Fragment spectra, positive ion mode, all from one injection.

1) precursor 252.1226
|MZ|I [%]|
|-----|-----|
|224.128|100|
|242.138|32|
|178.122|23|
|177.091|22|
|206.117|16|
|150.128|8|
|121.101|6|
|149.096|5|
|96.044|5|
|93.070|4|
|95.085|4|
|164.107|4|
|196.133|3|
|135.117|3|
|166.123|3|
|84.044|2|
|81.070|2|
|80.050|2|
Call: The ion is C13H18NO4+. tR 335 s.

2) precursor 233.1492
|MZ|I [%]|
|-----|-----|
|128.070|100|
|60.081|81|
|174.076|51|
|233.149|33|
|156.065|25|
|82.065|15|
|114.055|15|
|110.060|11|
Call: The ion is C10H21N2O4+. tR 336 s.

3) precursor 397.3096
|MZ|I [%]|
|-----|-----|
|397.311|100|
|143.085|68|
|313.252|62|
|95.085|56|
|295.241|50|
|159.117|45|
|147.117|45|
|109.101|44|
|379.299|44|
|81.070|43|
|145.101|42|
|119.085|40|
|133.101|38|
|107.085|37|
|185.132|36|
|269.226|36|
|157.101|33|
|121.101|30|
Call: The ion is C27H41O2+. tR 337 s.

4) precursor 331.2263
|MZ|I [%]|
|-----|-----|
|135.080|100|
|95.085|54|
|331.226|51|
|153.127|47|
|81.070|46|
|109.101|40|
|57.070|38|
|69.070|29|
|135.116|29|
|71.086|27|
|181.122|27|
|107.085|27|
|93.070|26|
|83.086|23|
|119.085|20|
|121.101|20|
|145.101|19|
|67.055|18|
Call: The ion is C21H31O3+. tR 338 s.

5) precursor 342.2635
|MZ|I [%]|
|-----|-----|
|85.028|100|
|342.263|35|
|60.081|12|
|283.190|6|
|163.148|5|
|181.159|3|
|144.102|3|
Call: Level 3: CAR 12:1 | C19H35NO4 | [M+H]+. The chain is known only by its carbons and double bonds. tR 339 s.

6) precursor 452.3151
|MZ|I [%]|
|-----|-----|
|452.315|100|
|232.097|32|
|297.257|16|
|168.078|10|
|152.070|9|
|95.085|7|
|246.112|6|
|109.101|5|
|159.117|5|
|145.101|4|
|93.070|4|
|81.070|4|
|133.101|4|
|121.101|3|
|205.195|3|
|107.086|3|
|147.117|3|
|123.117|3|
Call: The ion is C29H42NO3+. tR 339 s.

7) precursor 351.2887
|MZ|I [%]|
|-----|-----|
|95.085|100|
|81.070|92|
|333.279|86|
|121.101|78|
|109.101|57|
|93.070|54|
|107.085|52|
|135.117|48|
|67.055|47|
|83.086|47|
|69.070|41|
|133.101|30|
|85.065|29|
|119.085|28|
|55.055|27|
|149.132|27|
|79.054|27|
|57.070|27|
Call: Level 3: related to FA 18:2;O, with +C4H6 (+54.0470 Da). 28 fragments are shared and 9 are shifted. That gives C22H38O3 ([M+H]+). The formula is firmer than the structure. tR 341 s.

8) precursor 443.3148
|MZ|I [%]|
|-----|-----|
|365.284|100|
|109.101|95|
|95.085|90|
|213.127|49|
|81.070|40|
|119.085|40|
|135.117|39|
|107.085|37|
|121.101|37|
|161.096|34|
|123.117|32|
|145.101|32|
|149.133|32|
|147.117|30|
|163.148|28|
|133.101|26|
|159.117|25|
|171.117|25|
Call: The ion is C28H43O4+. tR 341 s.

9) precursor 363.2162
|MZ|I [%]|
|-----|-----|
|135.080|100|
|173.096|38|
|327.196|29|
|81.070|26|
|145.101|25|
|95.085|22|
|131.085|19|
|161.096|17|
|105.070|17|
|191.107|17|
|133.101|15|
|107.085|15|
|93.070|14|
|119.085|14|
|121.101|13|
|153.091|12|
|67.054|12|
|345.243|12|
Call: Likely formula C21H30O5 ([M+H]+, ion C21H31O5+). tR 342 s.

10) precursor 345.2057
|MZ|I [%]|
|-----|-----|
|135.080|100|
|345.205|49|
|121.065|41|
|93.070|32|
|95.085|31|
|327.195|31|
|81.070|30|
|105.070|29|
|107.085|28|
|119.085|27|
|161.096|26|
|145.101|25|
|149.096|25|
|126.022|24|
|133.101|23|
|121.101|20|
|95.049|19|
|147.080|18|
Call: The ion is C21H29O4+. tR 343 s.

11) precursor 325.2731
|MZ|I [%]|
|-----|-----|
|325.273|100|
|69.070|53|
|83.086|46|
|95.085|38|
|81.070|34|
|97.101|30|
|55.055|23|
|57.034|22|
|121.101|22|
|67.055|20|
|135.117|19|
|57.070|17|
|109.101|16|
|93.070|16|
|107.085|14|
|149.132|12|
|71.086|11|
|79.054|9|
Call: Likely formula C20H38O4 ([M+H-H2O]+, ion C20H37O3+). tR 344 s.

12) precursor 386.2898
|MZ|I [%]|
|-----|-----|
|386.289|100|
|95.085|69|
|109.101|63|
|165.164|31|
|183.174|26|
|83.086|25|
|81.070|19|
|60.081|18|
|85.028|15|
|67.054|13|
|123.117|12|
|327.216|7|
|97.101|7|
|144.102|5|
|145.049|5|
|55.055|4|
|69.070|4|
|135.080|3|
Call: The ion is C21H40NO5+. tR 344 s.

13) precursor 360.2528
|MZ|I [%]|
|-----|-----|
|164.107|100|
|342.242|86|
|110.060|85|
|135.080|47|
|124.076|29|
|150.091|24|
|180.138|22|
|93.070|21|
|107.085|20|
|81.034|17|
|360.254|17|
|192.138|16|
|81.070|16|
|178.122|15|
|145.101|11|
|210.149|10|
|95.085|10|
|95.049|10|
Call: Likely formula C22H33NO3 ([M+H]+, ion C22H34NO3+). tR 344 s.

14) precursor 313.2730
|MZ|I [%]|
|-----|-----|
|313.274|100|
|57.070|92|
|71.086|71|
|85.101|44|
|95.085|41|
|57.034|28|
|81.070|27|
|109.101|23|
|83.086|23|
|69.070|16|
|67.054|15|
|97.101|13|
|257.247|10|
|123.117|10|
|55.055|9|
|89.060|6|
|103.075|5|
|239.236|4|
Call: The ion is C19H37O3+. tR 346 s.

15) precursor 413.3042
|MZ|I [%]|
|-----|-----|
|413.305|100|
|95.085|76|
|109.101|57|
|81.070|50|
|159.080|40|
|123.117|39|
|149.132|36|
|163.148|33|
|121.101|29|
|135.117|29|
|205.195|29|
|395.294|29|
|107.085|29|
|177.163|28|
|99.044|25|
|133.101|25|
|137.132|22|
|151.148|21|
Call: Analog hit: Obeticholic acid | CCC1C(O)C2C3CCC(C(C)CCC(=O)O)C3(C)CCC2C2(C)CCC(O)CC12 | [M+H-2H2O]+ | delta +27.9949 | +CO. (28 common, 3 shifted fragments) That gives C27H41O3+. The formula is firmer than the structure. tR 346 s.

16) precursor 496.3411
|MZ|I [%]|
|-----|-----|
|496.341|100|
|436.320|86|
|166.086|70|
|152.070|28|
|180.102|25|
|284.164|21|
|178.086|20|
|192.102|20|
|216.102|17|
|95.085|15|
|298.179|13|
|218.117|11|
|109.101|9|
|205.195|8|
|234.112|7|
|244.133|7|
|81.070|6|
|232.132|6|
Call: The ion is C31H46NO4+. tR 347 s.

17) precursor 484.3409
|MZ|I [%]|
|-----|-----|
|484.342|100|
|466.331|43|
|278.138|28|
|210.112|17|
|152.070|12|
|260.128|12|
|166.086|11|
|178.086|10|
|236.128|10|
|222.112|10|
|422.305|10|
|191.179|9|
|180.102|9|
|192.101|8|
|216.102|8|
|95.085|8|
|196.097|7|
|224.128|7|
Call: The ion is C30H46NO4+. tR 349 s.

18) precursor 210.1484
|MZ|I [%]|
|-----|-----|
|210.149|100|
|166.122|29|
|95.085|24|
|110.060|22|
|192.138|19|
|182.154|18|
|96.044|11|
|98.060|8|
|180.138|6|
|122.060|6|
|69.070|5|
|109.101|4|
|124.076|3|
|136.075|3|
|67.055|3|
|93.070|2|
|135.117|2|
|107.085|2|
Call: The ion is C12H20NO2+. tR 351 s.

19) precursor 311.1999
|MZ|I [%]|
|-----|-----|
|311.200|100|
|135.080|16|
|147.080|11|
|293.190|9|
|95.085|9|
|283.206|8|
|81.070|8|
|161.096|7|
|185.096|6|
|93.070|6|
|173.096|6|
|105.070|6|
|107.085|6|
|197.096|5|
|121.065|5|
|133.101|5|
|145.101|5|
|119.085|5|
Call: The ion is C21H27O2+. tR 352 s.

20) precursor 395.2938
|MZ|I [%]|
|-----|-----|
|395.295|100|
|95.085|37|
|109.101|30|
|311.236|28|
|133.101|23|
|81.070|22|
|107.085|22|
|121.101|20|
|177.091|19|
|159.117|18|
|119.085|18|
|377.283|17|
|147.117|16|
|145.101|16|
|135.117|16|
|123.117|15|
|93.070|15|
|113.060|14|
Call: The ion is C27H39O2+. tR 353 s.

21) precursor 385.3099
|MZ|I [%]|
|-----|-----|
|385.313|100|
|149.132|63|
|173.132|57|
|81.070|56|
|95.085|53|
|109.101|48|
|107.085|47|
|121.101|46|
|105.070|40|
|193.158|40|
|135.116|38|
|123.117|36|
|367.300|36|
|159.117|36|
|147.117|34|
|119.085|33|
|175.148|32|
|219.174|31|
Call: Unknown. tR 353 s.

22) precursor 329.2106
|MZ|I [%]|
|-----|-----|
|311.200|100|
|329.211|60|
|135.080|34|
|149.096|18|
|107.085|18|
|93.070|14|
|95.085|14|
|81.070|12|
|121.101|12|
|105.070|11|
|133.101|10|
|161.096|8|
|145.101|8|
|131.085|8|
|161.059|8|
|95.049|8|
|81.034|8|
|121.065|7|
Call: The ion is C21H29O3+. tR 353 s.

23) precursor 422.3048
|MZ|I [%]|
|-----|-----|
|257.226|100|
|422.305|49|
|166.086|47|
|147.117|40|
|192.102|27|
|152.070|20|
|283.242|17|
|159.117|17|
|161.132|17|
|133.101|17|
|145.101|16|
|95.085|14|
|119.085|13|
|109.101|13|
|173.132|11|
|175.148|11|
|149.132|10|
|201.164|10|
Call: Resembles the [M+H]+ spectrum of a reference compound (CC(C=CC1=C(C)CCCC1(C)C)=CC=CC(C)=CCNC(Cc1ccccc1)C(=O)O, m/z 434.3054); the precursor differs by -C. (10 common, 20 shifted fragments) Ion C28H40NO2+, neutral C28H39NO2. The link is tentative. tR 354 s.

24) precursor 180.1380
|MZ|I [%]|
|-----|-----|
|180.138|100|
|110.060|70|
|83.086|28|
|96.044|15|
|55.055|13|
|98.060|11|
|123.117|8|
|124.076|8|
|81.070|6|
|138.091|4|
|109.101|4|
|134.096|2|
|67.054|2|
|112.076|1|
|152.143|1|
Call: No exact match. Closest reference: *NCCCCC with * = one 10:3 acyl chain ([M+H]+ 236.2009), shifted by -56.0626 (-C4H8). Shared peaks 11, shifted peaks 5. Formula C11H17NO, [M+H]+. Most simply C4H8 fewer (shorter chain), position undetermined. tR 354 s.

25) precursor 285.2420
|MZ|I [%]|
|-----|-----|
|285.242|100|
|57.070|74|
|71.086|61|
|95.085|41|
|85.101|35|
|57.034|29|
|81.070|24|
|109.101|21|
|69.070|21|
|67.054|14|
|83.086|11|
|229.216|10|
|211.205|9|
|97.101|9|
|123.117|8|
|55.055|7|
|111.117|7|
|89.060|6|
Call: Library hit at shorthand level: MG 14:0 | C17H34O4 | [M+H-H2O]+. The spectrum gives chain length, not branching or attachment site. tR 356 s.

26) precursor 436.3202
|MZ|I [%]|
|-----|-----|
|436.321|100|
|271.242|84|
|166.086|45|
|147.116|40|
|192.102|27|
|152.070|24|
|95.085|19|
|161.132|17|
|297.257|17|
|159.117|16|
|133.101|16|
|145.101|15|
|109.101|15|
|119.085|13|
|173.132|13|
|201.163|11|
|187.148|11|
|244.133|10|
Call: Ion formula probably C29H42NO2+. May be an in-source fragment. tR 357 s.

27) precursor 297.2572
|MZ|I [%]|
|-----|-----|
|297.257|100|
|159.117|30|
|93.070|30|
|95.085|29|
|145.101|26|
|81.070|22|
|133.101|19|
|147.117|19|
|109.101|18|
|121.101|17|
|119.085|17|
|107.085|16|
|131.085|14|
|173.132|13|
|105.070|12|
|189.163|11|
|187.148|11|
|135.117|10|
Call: The ion is C22H33+. tR 360 s.

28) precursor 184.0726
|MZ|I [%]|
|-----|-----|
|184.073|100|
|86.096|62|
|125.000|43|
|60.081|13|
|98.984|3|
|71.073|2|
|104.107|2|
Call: The ion is C5H15NO4P+. tR 361 s.

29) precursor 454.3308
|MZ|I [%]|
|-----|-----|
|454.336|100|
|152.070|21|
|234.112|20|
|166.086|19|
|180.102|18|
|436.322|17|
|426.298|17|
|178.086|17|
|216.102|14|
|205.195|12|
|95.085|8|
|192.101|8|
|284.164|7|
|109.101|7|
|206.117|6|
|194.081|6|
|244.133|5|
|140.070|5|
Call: No annotation. tR 362 s.

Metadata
Source given for the study: environmental samples
Mass spectrometer: Q Exactive
Study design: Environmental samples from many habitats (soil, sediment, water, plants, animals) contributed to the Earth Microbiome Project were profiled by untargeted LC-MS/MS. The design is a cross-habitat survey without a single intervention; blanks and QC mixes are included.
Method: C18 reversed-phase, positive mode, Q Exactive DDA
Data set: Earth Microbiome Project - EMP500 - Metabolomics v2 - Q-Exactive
